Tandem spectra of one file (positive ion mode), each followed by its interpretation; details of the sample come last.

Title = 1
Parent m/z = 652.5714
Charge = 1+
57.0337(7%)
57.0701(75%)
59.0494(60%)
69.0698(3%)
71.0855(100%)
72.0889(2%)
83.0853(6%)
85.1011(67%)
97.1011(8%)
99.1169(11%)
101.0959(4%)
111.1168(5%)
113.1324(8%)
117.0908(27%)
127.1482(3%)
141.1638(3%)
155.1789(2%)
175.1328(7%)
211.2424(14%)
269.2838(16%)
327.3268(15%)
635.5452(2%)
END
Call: C36H78NO8+; most likely C36H74O8 as [M+NH4]+. No structure assigned. Class: Organooxygen compounds. Estimated probability 0.92. Retention time: 620 s.
Assigned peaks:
57.0337: C3H5O+
57.0701: C4H9+
59.0494: C3H7O+
71.0855: C5H11+
83.0853: C6H11+
85.1011: C6H13+
97.1011: C7H13+
99.1169: C7H15+
111.1168: C8H15+
113.1324: C8H17+
117.0908: C6H13O2+
175.1328: C9H19O3+
211.2424: C15H31+
269.2838: C18H37O+

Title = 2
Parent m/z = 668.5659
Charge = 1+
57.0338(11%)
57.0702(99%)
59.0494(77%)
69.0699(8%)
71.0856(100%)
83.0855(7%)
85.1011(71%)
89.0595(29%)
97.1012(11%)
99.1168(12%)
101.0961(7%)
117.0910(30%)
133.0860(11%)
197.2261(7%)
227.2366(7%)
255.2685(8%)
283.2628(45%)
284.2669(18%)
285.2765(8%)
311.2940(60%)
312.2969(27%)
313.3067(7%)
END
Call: C36H78NO9+; most likely C36H74O9 as [M+NH4]+. No structure assigned. Class: Organooxygen compounds. Estimated probability 0.94. Retention time: 586 s.
Assigned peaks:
57.0338: C3H5O+
57.0702: C4H9+
59.0494: C3H7O+
69.0699: C5H9+
71.0856: C5H11+
83.0855: C6H11+
85.1011: C6H13+
97.1012: C7H13+
99.1168: C7H15+
101.0961: C6H13O+
117.0910: C6H13O2+
197.2261: C14H29+
227.2366: C15H31O+
255.2685: C17H35O+
283.2628: C18H35O2+
311.2940: C20H39O2+
Structure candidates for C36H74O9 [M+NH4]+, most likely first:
CCCCCCCCCCCCOCC(C)OCC(C)OCC(C)OCC(C)OCC(C)OCC(C)OCC(C)OCC(C)O (in silico): 13%
CCCCCCCCCCCCOC(C)COC(C)COC(C)COC(C)COC(C)COC(C)COC(C)COC(C)CO: 13%
CCCCCCCCCCCCCCOCC(C)OCC(C)OCC(C)OCC(C)OCC(C)OCC(C)OCCOCCO: 4%
other: 70%

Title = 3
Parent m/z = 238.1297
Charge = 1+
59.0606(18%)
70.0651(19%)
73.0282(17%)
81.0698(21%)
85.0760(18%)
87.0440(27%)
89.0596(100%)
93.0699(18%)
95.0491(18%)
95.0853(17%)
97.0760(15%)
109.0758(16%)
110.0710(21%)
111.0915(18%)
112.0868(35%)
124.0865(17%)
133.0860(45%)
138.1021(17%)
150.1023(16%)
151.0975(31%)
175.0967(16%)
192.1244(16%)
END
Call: Composition C10H16N5O2+; not identified further. Another ion of the same compound would help confirm this. Estimated probability 0.92. Retention time: 632 s.
Assigned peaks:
59.0606: C2H7N2+
70.0651: C4H8N+
73.0282: C3H5O2+
81.0698: C6H9+
85.0760: C4H9N2+
87.0440: C4H7O2+
93.0699: C7H9+
95.0491: C6H7O+
95.0853: C7H11+
97.0760: C5H9N2+
109.0758: C6H9N2+
110.0710: C5H8N3+
111.0915: C6H11N2+
112.0868: C5H10N3+
124.0865: C6H10N3+
138.1021: C7H12N3+
150.1023: C8H12N3+
151.0975: C7H11N4+
175.0967: C9H11N4+
192.1244: C9H14N5+

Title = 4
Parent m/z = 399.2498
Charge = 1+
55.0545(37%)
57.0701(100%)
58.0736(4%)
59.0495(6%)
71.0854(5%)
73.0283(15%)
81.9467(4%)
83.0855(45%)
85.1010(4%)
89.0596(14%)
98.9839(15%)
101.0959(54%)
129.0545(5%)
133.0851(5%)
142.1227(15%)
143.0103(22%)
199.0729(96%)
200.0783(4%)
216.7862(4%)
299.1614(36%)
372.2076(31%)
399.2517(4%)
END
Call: Composition C18H40O7P+; not identified further. Class: Organic phosphoric acids and derivatives. Estimated probability 1.00. Retention time: 634 s.
Assigned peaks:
55.0545: C4H7+
57.0701: C4H9+
59.0495: C3H7O+
71.0854: C5H11+
73.0283: C3H5O2+
83.0855: C6H11+
89.0596: C4H9O2+
98.9839: H4O4P+
101.0959: C6H13O+
129.0545: C6H9O3+
133.0851: C6H13O3+
143.0103: C2H8O5P+
199.0729: C6H16O5P+
299.1614: C12H28O6P+
399.2517: C18H40O7P+ (precursor)

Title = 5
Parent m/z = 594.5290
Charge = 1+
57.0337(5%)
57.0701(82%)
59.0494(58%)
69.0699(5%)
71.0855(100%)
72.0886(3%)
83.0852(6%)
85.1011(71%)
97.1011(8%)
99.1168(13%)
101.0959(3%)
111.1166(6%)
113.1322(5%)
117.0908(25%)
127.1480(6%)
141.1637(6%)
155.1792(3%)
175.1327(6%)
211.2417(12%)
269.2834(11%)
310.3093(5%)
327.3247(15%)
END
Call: C33H72NO7+; most likely C33H68O7 as [M+NH4]+. No structure assigned. Class: Organooxygen compounds. Estimated probability 0.96. Retention time: 609 s.
Assigned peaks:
57.0337: C3H5O+
57.0701: C4H9+
59.0494: C3H7O+
69.0699: C5H9+
71.0855: C5H11+
83.0852: C6H11+
85.1011: C6H13+
97.1011: C7H13+
99.1168: C7H15+
111.1166: C8H15+
113.1322: C8H17+
117.0908: C6H13O2+
127.1480: C9H19+
141.1637: C10H21+
175.1327: C9H19O3+
211.2417: C15H31+
269.2834: C18H37O+
310.3093: C20H40NO+
Structure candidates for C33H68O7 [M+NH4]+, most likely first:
CCCCCCCCCCCCCCCOCC(C)OCC(C)OCC(C)OCC(C)OCC(C)OCC(C)O (in silico): 18%
other: 82%

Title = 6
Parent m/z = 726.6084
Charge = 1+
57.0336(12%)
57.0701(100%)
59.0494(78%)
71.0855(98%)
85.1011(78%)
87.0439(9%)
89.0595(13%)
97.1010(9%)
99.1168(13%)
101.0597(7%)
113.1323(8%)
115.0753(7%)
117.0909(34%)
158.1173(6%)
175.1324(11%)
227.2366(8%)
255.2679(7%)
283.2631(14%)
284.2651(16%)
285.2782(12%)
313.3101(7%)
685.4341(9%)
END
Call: C39H84NO10+; most likely C39H80O10 as [M+NH4]+. No structure assigned. Class: Organooxygen compounds. Estimated probability 0.92. Retention time: 598 s.
Assigned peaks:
57.0336: C3H5O+
57.0701: C4H9+
59.0494: C3H7O+
71.0855: C5H11+
85.1011: C6H13+
87.0439: C4H7O2+
97.1010: C7H13+
99.1168: C7H15+
101.0597: C5H9O2+
113.1323: C8H17+
115.0753: C6H11O2+
117.0909: C6H13O2+
158.1173: C8H16NO2+
175.1324: C9H19O3+
227.2366: C15H31O+
255.2679: C17H35O+
283.2631: C18H35O2+
285.2782: C18H37O2+
313.3101: C20H41O2+
Structure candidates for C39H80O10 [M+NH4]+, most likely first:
CCCCCCCCCCCCOCC(C)OCC(C)OCC(C)OCC(C)OCC(C)OCC(C)OCC(C)OCC(C)OCC(C)O (in silico): 13%
CCCCCCCCCCCCOC(C)COC(C)COC(C)COC(C)COC(C)COC(C)COC(C)COC(C)COC(C)CO: 10%
other: 77%

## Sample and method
Source given for the study: built environment
Instrument: Q Exactive
Extract: 50% ethanol
Method: C18 positive ESI Q Exactive Plus
Surface location: elevatorFloor
Setting: research building
Material: cloth surface swab
Study: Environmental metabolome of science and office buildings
Keywords: built environment
